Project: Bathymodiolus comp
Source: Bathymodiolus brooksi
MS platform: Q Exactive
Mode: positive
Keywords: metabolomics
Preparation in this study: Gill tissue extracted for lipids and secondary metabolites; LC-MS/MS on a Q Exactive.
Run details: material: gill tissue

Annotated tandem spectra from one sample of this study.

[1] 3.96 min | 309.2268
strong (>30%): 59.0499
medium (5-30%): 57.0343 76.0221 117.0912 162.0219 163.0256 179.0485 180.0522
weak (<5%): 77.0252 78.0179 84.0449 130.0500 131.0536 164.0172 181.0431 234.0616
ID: Likely formula C15H32O6 ([M+H]+, ion C15H33O6+). Likely class: Organooxygen compounds. (p = 0.99).
Peak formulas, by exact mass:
- m/z 57.0343 C3H5O+
- m/z 59.0499 C3H7O+
- m/z 117.0912 C6H13O2+

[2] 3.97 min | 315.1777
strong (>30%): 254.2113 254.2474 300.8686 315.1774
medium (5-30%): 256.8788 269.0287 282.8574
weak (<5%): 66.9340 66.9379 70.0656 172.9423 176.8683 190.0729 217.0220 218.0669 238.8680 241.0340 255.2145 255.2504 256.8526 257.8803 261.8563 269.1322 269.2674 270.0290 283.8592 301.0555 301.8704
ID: Unassigned.

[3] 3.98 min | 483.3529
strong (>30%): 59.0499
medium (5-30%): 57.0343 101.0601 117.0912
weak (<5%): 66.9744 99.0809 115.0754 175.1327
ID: Putatively PPG (8) (C24H50O9, [M+H]+): C(C)(COC(C)COC(C)COC(C)COC(C)COC(C)CO)OCC(C)OCC(C)O. Belongs to Organic oxygen compounds > Organooxygen compounds.
Peak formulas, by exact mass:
- m/z 57.0343 C3H5O+
- m/z 59.0499 C3H7O+
- m/z 99.0809 C6H11O+
- m/z 115.0754 C6H11O2+
- m/z 117.0912 C6H13O2+
- m/z 175.1327 C9H19O3+

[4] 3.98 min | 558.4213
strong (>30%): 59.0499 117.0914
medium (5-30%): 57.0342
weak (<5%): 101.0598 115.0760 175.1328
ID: [M+NH4]+ of C27H56O10: PPG (9), CC(O)COC(C)COC(C)COC(C)COC(C)COC(C)COC(C)COC(C)COC(C)CO, or an isomer much like it. Likely class: Organooxygen compounds. (p = 0.93).
Peak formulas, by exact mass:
- m/z 57.0342 C3H5O+
- m/z 59.0499 C3H7O+
- m/z 117.0914 C6H13O2+
Ranked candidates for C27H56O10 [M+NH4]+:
- PPG (9), CC(O)COC(C)COC(C)COC(C)COC(C)COC(C)COC(C)COC(C)COC(C)CO, p=0.49
- something else, p=0.51

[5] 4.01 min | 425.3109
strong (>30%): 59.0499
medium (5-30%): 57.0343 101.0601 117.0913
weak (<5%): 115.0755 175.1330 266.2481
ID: C21H44O8, seen as [M+H]+. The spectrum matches PPG (7), CC(O)COC(C)COC(C)COC(C)COC(C)COC(C)COC(C)CO (MSI level 2). Compound class: Organic oxygen compounds > Organooxygen compounds.
Peak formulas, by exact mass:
- m/z 57.0343 C3H5O+
- m/z 59.0499 C3H7O+
- m/z 115.0755 C6H11O2+
- m/z 117.0913 C6H13O2+
- m/z 175.1330 C9H19O3+

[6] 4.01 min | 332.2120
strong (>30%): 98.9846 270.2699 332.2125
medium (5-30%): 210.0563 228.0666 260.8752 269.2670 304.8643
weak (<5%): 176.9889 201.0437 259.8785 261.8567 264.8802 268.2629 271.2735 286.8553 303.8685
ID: No confident match or formula.

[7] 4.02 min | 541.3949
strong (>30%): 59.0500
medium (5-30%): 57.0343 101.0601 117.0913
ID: PPG (9), C27H56O10, [M+H]+, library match (level 2). SMILES CC(O)COC(C)COC(C)COC(C)COC(C)COC(C)COC(C)COC(C)COC(C)CO. Compound class: Organic oxygen compounds > Organooxygen compounds.
Peak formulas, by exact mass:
- m/z 57.0343 C3H5O+
- m/z 59.0500 C3H7O+
- m/z 117.0913 C6H13O2+

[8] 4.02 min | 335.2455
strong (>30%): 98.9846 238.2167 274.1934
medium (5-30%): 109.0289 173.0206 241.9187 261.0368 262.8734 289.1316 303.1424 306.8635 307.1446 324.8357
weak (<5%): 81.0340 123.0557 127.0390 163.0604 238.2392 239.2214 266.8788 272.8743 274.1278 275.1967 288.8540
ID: Unknown.

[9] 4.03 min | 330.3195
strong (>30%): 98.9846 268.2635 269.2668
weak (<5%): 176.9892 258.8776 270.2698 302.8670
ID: No annotation.

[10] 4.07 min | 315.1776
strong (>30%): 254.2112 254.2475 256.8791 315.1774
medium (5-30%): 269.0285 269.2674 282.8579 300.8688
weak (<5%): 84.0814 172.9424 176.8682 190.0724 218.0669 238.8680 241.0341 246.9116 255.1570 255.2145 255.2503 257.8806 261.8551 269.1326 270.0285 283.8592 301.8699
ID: No confident match or formula.

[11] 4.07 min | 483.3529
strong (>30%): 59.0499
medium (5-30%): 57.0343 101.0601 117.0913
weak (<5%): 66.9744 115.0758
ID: C24H50O9, seen as [M+H]+. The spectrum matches PPG (8), CC(O)COC(C)COC(C)COC(C)COC(C)COC(C)COC(C)COC(C)CO (MSI level 2). Compound class: Organic oxygen compounds / Organooxygen compounds.
Peak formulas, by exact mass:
- m/z 57.0343 C3H5O+
- m/z 59.0499 C3H7O+
- m/z 115.0758 C6H11O2+
- m/z 117.0913 C6H13O2+

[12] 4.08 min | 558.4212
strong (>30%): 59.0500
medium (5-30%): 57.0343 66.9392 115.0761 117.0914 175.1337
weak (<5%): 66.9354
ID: [M+NH4]+ of C27H56O10: PPG (9), CC(O)COC(C)COC(C)COC(C)COC(C)COC(C)COC(C)COC(C)COC(C)CO, or an isomer much like it. Likely class: Organooxygen compounds. (p = 0.93).
Peak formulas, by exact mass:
- m/z 57.0343 C3H5O+
- m/z 59.0500 C3H7O+
- m/z 115.0761 C6H11O2+
- m/z 117.0914 C6H13O2+
- m/z 175.1337 C9H19O3+
Ranked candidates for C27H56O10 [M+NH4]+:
- PPG (9), CC(O)COC(C)COC(C)COC(C)COC(C)COC(C)COC(C)COC(C)COC(C)CO, p=0.48
- something else, p=0.52

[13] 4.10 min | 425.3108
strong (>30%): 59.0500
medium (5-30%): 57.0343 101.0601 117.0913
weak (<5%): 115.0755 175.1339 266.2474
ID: [M+H]+, C21H44O8, CC(O)COC(C)COC(C)COC(C)COC(C)COC(C)COC(C)CO, PPG (7) [level 2]. Class: Organooxygen compounds.
Peak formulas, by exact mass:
- m/z 57.0343 C3H5O+
- m/z 59.0500 C3H7O+
- m/z 115.0755 C6H11O2+
- m/z 117.0913 C6H13O2+
- m/z 175.1339 C9H19O3+

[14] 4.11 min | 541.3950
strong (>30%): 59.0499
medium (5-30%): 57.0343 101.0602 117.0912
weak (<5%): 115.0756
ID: [M+H]+, C27H56O10, O(CC(C)OCC(C)OCC(C)O)C(C)COC(C)COC(C)COC(C)COC(C)COC(C)CO, PPG (9) [level 2]. Class: Organic oxygen compounds / Organooxygen compounds.
Peak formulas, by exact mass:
- m/z 57.0343 C3H5O+
- m/z 59.0499 C3H7O+
- m/z 115.0756 C6H11O2+
- m/z 117.0912 C6H13O2+

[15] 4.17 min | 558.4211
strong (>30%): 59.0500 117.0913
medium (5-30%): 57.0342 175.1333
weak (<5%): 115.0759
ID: [M+NH4]+ of C27H56O10: PPG (9), CC(O)COC(C)COC(C)COC(C)COC(C)COC(C)COC(C)COC(C)COC(C)CO, or an isomer much like it. Likely class: Organooxygen compounds. (p = 0.93).
Peak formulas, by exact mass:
- m/z 57.0342 C3H5O+
- m/z 59.0500 C3H7O+
- m/z 117.0913 C6H13O2+
- m/z 175.1333 C9H19O3+
Ranked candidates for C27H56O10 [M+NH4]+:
- PPG (9), CC(O)COC(C)COC(C)COC(C)COC(C)COC(C)COC(C)COC(C)COC(C)CO, p=0.49
- something else, p=0.51

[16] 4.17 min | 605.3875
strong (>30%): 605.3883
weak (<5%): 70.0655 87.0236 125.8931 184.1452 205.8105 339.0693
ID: No confident match or formula.

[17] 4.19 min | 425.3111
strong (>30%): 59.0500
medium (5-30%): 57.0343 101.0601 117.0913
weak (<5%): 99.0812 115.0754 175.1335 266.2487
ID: Putatively PPG (7) (C21H44O8, [M+H]+): CC(O)COC(C)COC(C)COC(C)COC(C)COC(C)COC(C)CO. (Organic oxygen compounds > Organooxygen compounds).
Peak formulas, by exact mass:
- m/z 57.0343 C3H5O+
- m/z 59.0500 C3H7O+
- m/z 99.0812 C6H11O+
- m/z 115.0754 C6H11O2+
- m/z 117.0913 C6H13O2+
- m/z 175.1335 C9H19O3+

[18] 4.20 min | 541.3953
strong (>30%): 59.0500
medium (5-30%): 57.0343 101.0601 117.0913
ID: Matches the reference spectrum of PPG (9). Formula C27H56O10, ion [M+H]+, structure CC(O)COC(C)COC(C)COC(C)COC(C)COC(C)COC(C)COC(C)COC(C)CO. (Organooxygen compounds).
Peak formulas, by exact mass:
- m/z 57.0343 C3H5O+
- m/z 59.0500 C3H7O+
- m/z 117.0913 C6H13O2+

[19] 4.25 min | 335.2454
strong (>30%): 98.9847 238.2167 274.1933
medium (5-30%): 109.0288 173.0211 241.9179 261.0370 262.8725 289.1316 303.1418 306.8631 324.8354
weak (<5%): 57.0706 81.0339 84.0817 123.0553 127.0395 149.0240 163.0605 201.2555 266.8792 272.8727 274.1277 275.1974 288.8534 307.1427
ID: No annotation.

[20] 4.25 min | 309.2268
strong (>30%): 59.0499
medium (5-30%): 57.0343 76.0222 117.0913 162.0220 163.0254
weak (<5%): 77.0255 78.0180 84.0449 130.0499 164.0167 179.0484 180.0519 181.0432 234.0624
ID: Likely formula C15H32O6 ([M+H]+, ion C15H33O6+). Likely class: Organooxygen compounds. (p = 0.99).
Peak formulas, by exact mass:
- m/z 57.0343 C3H5O+
- m/z 59.0499 C3H7O+
- m/z 117.0913 C6H13O2+

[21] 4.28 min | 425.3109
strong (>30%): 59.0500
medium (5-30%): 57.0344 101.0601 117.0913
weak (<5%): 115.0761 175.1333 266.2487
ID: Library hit: PPG (7); C21H44O8; [M+H]+; CC(O)COC(C)COC(C)COC(C)COC(C)COC(C)COC(C)CO. Class: Organooxygen compounds.
Peak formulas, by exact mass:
- m/z 57.0344 C3H5O+
- m/z 59.0500 C3H7O+
- m/z 115.0761 C6H11O2+
- m/z 117.0913 C6H13O2+
- m/z 175.1333 C9H19O3+

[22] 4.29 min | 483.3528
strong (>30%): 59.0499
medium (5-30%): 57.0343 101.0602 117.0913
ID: Neutral formula C24H50O9 ([M+H]+); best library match PPG (8), SMILES CC(O)COC(C)COC(C)COC(C)COC(C)COC(C)COC(C)COC(C)CO. Class: Organic oxygen compounds > Organooxygen compounds.
Peak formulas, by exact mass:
- m/z 57.0343 C3H5O+
- m/z 59.0499 C3H7O+
- m/z 117.0913 C6H13O2+
